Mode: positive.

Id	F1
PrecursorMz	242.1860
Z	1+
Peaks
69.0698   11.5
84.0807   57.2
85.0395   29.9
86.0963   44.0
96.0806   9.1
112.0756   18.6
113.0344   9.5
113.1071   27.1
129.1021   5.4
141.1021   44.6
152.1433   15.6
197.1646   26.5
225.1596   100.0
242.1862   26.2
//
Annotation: C12H24N3O2+; most likely C12H23N3O2 as [M+H]+. No structure assigned. It comes off at 187 s. CE 50.
Chance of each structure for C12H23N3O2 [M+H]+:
  0.34 3-(4-aminobutyl)-6-(2-methylpropyl)piperazine-2,5-dione, CC(C)CC1NC(=O)C(CCCCN)NC1=O
  0.12 3-(4-aminobutyl)-6-[(2S)-butan-2-yl]piperazine-2,5-dione, CCC(C)C1NC(=O)C(CCCCN)NC1=O (in silico)
  0.54 not listed
Fragment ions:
  242.1862: C12H24N3O2+ (precursor)
  225.1596: C12H21N2O2+ (loss of NH3)
  197.1646: C11H21N2O+ (loss of CH3NO)
  152.1433: C10H18N+ (loss of C2H6N2O2)
  141.1021: C7H13N2O+ (loss of C5H11NO)
  129.1021: C6H13N2O+ (loss of C6H11NO)
  113.1071: C6H13N2+ (loss of C6H11NO2)
  113.0344: C4H5N2O2+ (loss of C8H19N)
  112.0756: C6H10NO+ (loss of C6H14N2O)
  96.0806: C6H10N+ (loss of C6H14N2O2)
  86.0963: C5H12N+ (loss of C7H12N2O2)
  85.0395: C3H5N2O+ (loss of C9H19NO)
  84.0807: C5H10N+ (loss of C7H14N2O2)
  69.0698: C5H9+ (loss of C7H15N3O2)

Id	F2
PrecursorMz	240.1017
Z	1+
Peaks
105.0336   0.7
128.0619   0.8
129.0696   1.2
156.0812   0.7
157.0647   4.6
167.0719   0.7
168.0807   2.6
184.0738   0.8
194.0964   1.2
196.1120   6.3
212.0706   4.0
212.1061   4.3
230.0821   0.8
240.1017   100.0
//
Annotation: Ion formula C15H14NO2+; adduct and structure open. It comes off at 181 s. CE 50.
Fragment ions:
  240.1017: C15H14NO2+ (precursor)
  212.1061: C14H14NO+ (loss of CO)
  212.0706: C13H10NO2+ (loss of C2H4)
  196.1120: C14H14N+ (loss of CO2)
  194.0964: C14H12N+ (loss of CH2O2)
  168.0807: C12H10N+ (loss of C3H4O2)
  167.0719: C12H9N+•
  157.0647: C11H9O+ (loss of C4H5NO)
  156.0812: C11H10N+ (loss of C4H4O2)
  129.0696: C10H9+ (loss of C5H5NO2)
  128.0619: C10H8+•
  105.0336: C7H5O+ (loss of C8H9NO)

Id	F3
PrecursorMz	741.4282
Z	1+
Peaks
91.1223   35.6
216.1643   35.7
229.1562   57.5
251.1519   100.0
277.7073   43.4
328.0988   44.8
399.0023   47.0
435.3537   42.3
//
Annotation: No confident match or formula. It comes off at 178 s. CE 50.

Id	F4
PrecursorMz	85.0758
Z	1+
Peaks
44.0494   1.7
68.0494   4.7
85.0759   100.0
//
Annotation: Ion formula C4H9N2+; adduct and structure open. It comes off at 180 s. CE 50.
Fragment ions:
  85.0759: C4H9N2+ (precursor)
  68.0494: C4H6N+ (loss of NH3)
  44.0494: C2H6N+ (loss of C2H3N)

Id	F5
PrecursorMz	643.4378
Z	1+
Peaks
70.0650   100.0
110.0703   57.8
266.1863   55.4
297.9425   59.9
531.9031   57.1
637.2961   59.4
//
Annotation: No confident match or formula. It comes off at 178 s. CE 50.

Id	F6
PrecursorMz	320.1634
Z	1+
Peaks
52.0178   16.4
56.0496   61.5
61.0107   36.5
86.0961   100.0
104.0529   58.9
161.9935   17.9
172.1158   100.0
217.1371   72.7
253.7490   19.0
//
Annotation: C13H26N3O4S+; most likely C13H25N3O4S as [M+H]+. No structure assigned. Likely class: Carboxylic acids and derivatives. It comes off at 185 s. CE 50.
Chance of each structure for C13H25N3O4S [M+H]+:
  0.35 Met-Ile-Gly, CCC(C)C(NC(=O)C(N)CCSC)C(=O)NCC(=O)O
  0.08 Met-Leu-Gly, CSCCC(N)C(=O)NC(CC(C)C)C(=O)NCC(=O)O
  0.57 not listed
Fragment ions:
  217.1371: C10H21N2OS+ (loss of C3H5NO3)
  172.1158: C9H18NS+ (loss of C4H8N2O4)
  104.0529: C4H10NS+
  86.0961: C5H12N+
  61.0107: C2H5S+
  56.0496: C3H6N+
  52.0178: C3H2N+

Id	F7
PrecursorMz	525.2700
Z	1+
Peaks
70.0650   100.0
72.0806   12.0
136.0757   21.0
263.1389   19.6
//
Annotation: Ion formula C28H37N4O6+; adduct and structure open. It comes off at 183 s. CE 50.
Chance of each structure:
  0.08 CC(C)C(NC(=O)C(N)Cc1ccc(O)cc1)C(=O)N1CCCC1C(=O)NC(Cc1ccccc1)C(=O)O as [M+H]+ (in silico)
  0.04 Prolylyphenylalanine, O=C(O)C(Cc1ccccc1)NC(=O)C1CCCN1 as [2M+H]+
  0.88 not listed
Fragment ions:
  263.1389: C14H19N2O3+
  136.0757: C8H10NO+
  72.0806: C4H10N+
  70.0650: C4H8N+

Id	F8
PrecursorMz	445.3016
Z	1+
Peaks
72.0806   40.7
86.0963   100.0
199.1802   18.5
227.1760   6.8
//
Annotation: C21H41N4O6+; most likely C21H40N4O6 as [M+H]+. No structure assigned. It comes off at 180 s. CE 50.
Fragment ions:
  227.1760: C12H23N2O2+
  199.1802: C11H23N2O+
  86.0963: C5H12N+
  72.0806: C4H10N+

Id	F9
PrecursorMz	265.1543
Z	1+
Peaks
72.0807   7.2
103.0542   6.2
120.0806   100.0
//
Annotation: Ion formula C14H21N2O3+; adduct and structure open. Likely class: Carboxylic acids and derivatives. It comes off at 181 s. CE 50.
Fragment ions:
  120.0806: C8H10N+ (loss of C6H11NO3)
  103.0542: C8H7+ (loss of C6H14N2O3)
  72.0807: C4H10N+ (loss of C10H11NO3)

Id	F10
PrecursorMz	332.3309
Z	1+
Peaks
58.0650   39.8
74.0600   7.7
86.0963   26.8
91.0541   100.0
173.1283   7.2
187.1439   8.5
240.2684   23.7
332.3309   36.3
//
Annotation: [M]+ of C23H42N: Benzyl-dimethyl-tetradecylammonium, CCCCCCCCCCCCCC[N+](C)(C)Cc1ccccc1, or an isomer much like it. Likely class: Benzene and substituted derivatives. It comes off at 186 s. CE 50.
Chance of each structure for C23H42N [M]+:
  0.92 Benzyl-dimethyl-tetradecylammonium, CCCCCCCCCCCCCC[N+](C)(C)Cc1ccccc1
  0.08 not listed
Fragment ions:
  332.3309: C23H42N+ (precursor)
  240.2684: C16H34N+ (loss of C7H8)
  91.0541: C7H7+
  86.0963: C5H12N+
  58.0650: C3H8N+

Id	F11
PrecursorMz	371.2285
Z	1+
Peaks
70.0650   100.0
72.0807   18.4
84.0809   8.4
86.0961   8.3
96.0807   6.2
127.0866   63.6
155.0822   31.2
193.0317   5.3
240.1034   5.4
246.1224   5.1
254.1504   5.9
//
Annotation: C17H31N4O5+; most likely C17H30N4O5 as [M+H]+. No structure assigned. Likely class: Polypeptides. It comes off at 190 s. CE 50.
Chance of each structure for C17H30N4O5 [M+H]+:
  0.22 CC(C)C(NC(=O)C(NC(=O)C1CCCN1C(=O)CN)C(C)C)C(=O)O (in silico)
  0.78 not listed
Fragment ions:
  254.1504: C12H20N3O3+ (loss of C5H11NO2)
  155.0822: C7H11N2O2+
  127.0866: C6H11N2O+
  96.0807: C6H10N+
  86.0961: C5H12N+
  84.0809: C5H10N+
  72.0807: C4H10N+
  70.0650: C4H8N+

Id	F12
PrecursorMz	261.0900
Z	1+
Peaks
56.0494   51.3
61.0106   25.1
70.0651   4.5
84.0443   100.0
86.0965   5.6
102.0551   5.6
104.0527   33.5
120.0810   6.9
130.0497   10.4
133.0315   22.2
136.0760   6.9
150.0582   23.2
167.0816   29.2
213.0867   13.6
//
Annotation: Tentative: PyroGlu-Met (C10H16N2O4S, [M+H]+), CSCCC(NC(=O)C1CCC(=O)N1)C(=O)O, or a close isomer. Belongs to Organic acids and derivatives / Carboxylic acids and derivatives. It comes off at 183 s. CE 50.
Fragment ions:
  213.0867: C9H13N2O4+ (loss of CH4S)
  167.0816: C8H11N2O2+ (loss of C2H6O2S)
  150.0582: C5H12NO2S+ (loss of C5H5NO2)
  133.0315: C5H9O2S+ (loss of C5H8N2O2)
  130.0497: C5H8NO3+ (loss of C5H9NOS)
  120.0810: C8H10N+ (loss of C2H7NO4S)
  104.0527: C4H10NS+ (loss of C6H7NO4)
  102.0551: C4H8NO2+ (loss of C6H9NO2S)
  86.0965: C5H12N+ (loss of C5H5NO4S)
  84.0443: C4H6NO+ (loss of C6H11NO3S)

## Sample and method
Instrument: Thermo Orbitrap Exploris 240
Sample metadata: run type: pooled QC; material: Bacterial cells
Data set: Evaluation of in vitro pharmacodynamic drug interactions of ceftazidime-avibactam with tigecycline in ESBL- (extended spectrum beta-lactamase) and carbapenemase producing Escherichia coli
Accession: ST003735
